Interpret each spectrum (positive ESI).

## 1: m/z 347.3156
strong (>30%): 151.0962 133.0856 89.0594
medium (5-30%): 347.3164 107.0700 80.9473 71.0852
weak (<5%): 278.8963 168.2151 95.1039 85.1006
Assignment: The ion is C20H43O4+. RT = 240 s.
Peaks:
  71.0852 C5H11+
  85.1006 C6H13+
  107.0700 C4H11O3+
  151.0962 C6H15O4+
  347.3164 C20H43O4+ (precursor)

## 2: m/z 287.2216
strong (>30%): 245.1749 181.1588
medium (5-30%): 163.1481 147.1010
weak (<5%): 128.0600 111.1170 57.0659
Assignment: C16H31O4+; most likely C16H30O4 as [M+H]+. No structure assigned. RT = 253 s.
Structure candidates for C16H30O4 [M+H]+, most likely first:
  13-oxo-13-propan-2-yloxytridecanoic acid, CC(C)OC(=O)CCCCCCCCCCCC(=O)O, p=0.13
  something else, p=0.87
Peaks:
  147.1010 C7H15O3+
  181.1588 C12H21O+
  245.1749 C13H25O4+ (loss of C3H6)

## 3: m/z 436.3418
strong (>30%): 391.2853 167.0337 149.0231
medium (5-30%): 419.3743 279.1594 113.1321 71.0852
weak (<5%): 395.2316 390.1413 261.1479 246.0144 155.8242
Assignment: C26H46NO4+; most likely C26H42O4 as [M+NH4]+. No structure assigned. RT = 306 s.
Peaks:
  71.0852 C5H11+
  113.1321 C8H17+
  149.0231 C8H5O3+
  167.0337 C8H7O4+
  279.1594 C16H23O4+

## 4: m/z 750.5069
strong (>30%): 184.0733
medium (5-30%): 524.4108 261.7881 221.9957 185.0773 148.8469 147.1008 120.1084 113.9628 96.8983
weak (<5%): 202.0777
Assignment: PC 34:6, C42H72NO8P, [M+H]+; phosphatidylcholine by its class-specific fragments. RT = 344 s.
Peaks:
  147.1008 C7H15O3+
  184.0733 C5H15NO4P+

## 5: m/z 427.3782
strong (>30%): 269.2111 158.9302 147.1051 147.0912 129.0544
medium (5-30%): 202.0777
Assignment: C26H51O4+; most likely C26H50O4 as [M+H]+. No structure assigned. RT = 374 s.
Structure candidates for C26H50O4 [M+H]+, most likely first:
  bis(8-methylnonyl) hexanedioate, CC(C)CCCCCCCOC(=O)CCCCC(=O)OCCCCCCCC(C)C, p=0.09
  didecyl hexanedioate, CCCCCCCCCCOC(=O)CCCCC(=O)OCCCCCCCCCC, p=0.03
  something else, p=0.88
Peaks:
  129.0544 C6H9O3+
  269.2111 C16H29O3+

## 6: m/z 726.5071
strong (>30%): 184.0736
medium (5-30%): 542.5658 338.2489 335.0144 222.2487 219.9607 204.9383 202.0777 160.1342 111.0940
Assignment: PC 32:4, C40H72NO8P, [M+H]+; phosphatidylcholine by its class-specific fragments. RT = 390 s.
Peaks:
  184.0736 C5H15NO4P+
  542.5658 C38H72N+

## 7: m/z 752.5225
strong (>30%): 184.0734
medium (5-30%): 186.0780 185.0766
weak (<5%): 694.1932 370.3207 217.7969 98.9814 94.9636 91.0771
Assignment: Level 3: PC 34:5 | C42H74NO8P | [M+H]+. RT = 401 s.
Peaks:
  184.0734 C5H15NO4P+

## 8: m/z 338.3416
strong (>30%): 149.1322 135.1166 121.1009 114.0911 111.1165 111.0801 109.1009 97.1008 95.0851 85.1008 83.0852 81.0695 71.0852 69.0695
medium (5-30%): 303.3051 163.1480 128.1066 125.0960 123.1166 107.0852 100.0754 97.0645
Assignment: The ion is C22H44NO+. Class: Fatty Acyls. RT = 403 s.
Peaks:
  69.0695 C5H9+
  71.0852 C5H11+
  81.0695 C6H9+
  83.0852 C6H11+
  85.1008 C6H13+
  95.0851 C7H11+
  97.0645 C6H9O+
  97.1008 C7H13+
  100.0754 C5H10NO+
  107.0852 C8H11+
  109.1009 C8H13+
  111.0801 C7H11O+
  111.1165 C8H15+
  114.0911 C6H12NO+
  121.1009 C9H13+
  123.1166 C9H15+
  125.0960 C8H13O+
  128.1066 C7H14NO+
  135.1166 C10H15+
  149.1322 C11H17+
  163.1480 C12H19+

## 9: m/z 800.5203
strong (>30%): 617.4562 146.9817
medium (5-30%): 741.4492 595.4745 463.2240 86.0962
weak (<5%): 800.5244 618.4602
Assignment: C44H76NNaO8P+; most likely C44H76NO8P as [M+Na]+. No structure assigned. RT = 419 s.
Peaks:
  86.0962 C5H12N+
  146.9817 C2H5NaO4P+
  463.2240 C25H36O6P+
  595.4745 C42H61NO+•
  617.4562 C41H61O4+
  800.5244 C44H76NNaO8P+ (precursor)

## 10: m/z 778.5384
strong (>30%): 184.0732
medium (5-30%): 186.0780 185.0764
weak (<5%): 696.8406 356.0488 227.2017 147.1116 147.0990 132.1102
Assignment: PC 36:6, C44H76NO8P, [M+H]+; phosphatidylcholine by its class-specific fragments. RT = 455 s.
Peaks:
  184.0732 C5H15NO4P+

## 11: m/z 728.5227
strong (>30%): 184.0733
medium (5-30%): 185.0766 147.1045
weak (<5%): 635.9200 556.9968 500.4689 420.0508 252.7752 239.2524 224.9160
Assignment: [M+H]+ of PC 32:3, C40H74NO8P (rule-based lipid annotation). RT = 461 s.
Peaks:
  184.0733 C5H15NO4P+

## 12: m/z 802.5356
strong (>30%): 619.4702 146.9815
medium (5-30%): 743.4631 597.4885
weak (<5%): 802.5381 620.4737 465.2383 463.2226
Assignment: The ion is C44H78NNaO8P+. Class: Glycerophospholipids. RT = 494 s.
Peaks:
  146.9815 C2H5NaO4P+
  802.5381 C44H78NNaO8P+ (precursor)

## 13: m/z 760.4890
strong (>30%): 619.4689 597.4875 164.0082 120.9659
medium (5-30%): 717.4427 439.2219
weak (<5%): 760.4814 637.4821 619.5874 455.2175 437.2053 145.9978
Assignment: C41H72NNaO8P+; most likely C41H72NO8P as [M+Na]+. No structure assigned. RT = 499 s.
Peaks:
  164.0082 C2H8NNaO4P+
  439.2219 C21H37NaO6P+
  597.4875 C39H65O4+
  760.4814 C41H72NNaO8P+ (precursor)

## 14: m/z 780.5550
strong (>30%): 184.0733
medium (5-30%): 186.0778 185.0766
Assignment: phosphatidylcholine; PC 36:5; C44H78NO8P; [M+H]+. Only the total of carbons and double bonds is known. RT = 500 s.
Peaks:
  184.0733 C5H15NO4P+

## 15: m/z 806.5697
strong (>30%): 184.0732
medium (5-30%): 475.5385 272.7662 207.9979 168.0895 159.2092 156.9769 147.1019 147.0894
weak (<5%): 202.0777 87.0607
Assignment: Fragments are those of a phosphatidylcholine. Mass fits PC 38:6, C46H80NO8P, as [M+H]+. RT = 529 s.
Peaks:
  147.1019 C7H15O3+
  184.0732 C5H15NO4P+

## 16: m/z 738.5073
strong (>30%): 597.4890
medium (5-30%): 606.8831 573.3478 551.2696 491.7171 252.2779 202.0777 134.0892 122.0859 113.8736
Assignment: Level 3: PE 36:5 | C41H72NO8P | [M+H]+. RT = 532 s

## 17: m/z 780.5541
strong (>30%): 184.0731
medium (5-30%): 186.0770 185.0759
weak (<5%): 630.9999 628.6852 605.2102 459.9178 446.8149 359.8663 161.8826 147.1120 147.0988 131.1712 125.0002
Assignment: Fragments are those of a phosphatidylcholine. Mass fits PC 36:5, C44H78NO8P, as [M+H]+. RT = 537 s.
Peaks:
  184.0731 C5H15NO4P+

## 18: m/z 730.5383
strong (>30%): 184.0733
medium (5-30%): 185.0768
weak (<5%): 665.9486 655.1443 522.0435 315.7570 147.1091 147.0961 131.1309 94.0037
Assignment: phosphatidylcholine; PC 32:2; C40H76NO8P; [M+H]+. RT = 543 s.
Peaks:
  184.0733 C5H15NO4P+

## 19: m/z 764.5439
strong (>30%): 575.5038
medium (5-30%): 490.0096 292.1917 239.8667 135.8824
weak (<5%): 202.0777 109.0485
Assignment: phosphatidylglycerol (or its isomer BMP); PG 34:2; C40H75O10P; [M+NH4]+. RT = 551 s.
Peaks:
  109.0485 C3H9O4+
  575.5038 C37H67O4+

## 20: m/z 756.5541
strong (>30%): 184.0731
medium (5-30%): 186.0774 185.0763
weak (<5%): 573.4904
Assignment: phosphatidylcholine; PC 34:3; C42H78NO8P; [M+H]+. Sum composition; the individual chains are not resolved. RT = 564 s.
Peaks:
  184.0731 C5H15NO4P+

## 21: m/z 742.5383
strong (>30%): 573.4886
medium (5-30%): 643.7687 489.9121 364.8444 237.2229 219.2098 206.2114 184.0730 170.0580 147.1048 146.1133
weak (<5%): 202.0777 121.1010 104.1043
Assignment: C41H77NO8P+; most likely C41H76NO8P as [M+H]+. No structure assigned. RT = 564 s.
Peaks:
  121.1010 C9H13+
  170.0580 C4H13NO4P+
  184.0730 C5H15NO4P+
  219.2098 C16H27+

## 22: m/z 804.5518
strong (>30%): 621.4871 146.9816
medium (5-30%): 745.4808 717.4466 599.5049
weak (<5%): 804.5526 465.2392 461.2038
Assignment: C44H80NNaO8P+; most likely C44H80NO8P as [M+Na]+. No structure assigned. RT = 582 s.
Peaks:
  146.9816 C2H5NaO4P+
  465.2392 C25H38O6P+
  599.5049 C42H65NO+•
  621.4871 C41H65O4+
  717.4466 C39H67NaO8P+ (loss of C5H13N)
  804.5526 C44H80NNaO8P+ (precursor)

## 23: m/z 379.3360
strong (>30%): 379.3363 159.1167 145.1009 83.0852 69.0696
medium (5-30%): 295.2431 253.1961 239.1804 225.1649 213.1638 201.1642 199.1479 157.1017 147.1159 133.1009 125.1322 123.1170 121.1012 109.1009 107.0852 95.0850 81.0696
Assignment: The ion is C28H43+. Class: Steroids and steroid derivatives. RT = 586 s.
Structure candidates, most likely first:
  Ergosterol, CC(C)C(C)C=CC(C)C1CCC2C3=CC=C4CC(O)CCC4(C)C3CCC21C as [M+H-H2O]+, p=0.26
  CC(C)C(C)C=CC(C)C1CCC2C3C(O)C=C4CC(O)CCC4(C)C3CCC12C as [M+H-2H2O]+, p=0.08
  CC1=C(C=CC2=CCCC3(C)C2CCC3C(C)C=CC(C)C(C)C)CC(O)CC1 as [M+H-H2O]+, p=0.04
  ergosta-7,22-diene-3beta,6beta-diol, CC(C)C(C)C=CC(C)C1CCC2C3=CC(O)C4CC(O)CCC4(C)C3CCC21C as [M+H-2H2O]+, p=0.03
  something else, p=0.59
Peaks:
  69.0696 C5H9+
  81.0696 C6H9+
  83.0852 C6H11+
  95.0850 C7H11+
  107.0852 C8H11+
  109.1009 C8H13+
  121.1012 C9H13+
  123.1170 C9H15+
  125.1322 C9H17+
  133.1009 C10H13+
  145.1009 C11H13+
  147.1159 C11H15+
  157.1017 C12H13+
  159.1167 C12H15+
  199.1479 C15H19+
  201.1642 C15H21+
  213.1638 C16H21+
  379.3363 C28H43+ (precursor)

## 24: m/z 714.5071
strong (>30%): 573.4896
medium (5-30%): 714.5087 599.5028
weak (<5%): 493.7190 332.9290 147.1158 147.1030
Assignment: Fragments are those of a phosphatidylethanolamine. Mass fits PE 34:3, C39H72NO8P, as [M+H]+. RT = 592 s

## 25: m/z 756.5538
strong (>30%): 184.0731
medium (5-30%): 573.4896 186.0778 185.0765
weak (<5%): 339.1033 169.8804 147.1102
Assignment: Fragments are those of a phosphatidylcholine. Mass fits PC 34:3, C42H78NO8P, as [M+H]+. RT = 604 s.
Peaks:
  184.0731 C5H15NO4P+

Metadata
Acquired on: Orbitrap ID-X
Study design: Lipidomics of the yeast Komagataella phaffii by reverse-phase LC-MS/MS and MSn on an Orbitrap ID-X. The data set serves lipid annotation using MS3 fragmentation; no experimental groups are compared.
Run details: run type: pooled QC; method: reverse phase, positive mode, MS/MS without DDA, Orbitrap ID-X
Project: Komagataella phaffii lipids RP IDX
